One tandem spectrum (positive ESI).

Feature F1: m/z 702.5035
67.0547:9 [C5H7+]
69.0702:9 [C5H9+]
81.0701:17 [C6H9+]
83.0858:13 [C6H11+]
95.0857:19 [C7H11+]
97.1013:11 [C7H13+]
109.1009:10 [C8H13+]
121.1009:9 [C9H13+]
123.1166:7 [C9H15+]
135.1164:8 [C10H15+]
184.0727:34 [C5H15NO4P+]
210.1844:19 [C13H24NO+]
228.1950:19 [C13H26NO2+]
237.2208:5 [C16H29O+]
251.2357:8 [C17H31O+]
490.4232:15 [C31H56NO3+]
508.4343:100 [C31H58NO4+]
561.4854:42 [C36H65O4+]
Annotation: Composition C38H73NO8P+; not identified further. Likely class: Glycerophospholipids. Retention 24.1 min.

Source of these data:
Organism or sample type: Polaribacter dokdonensis
Instrument: Q Exactive Plus
Preparation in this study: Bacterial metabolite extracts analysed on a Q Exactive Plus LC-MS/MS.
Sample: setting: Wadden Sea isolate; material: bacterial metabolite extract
Project: microbeMASST submission MPI Bremen
Repository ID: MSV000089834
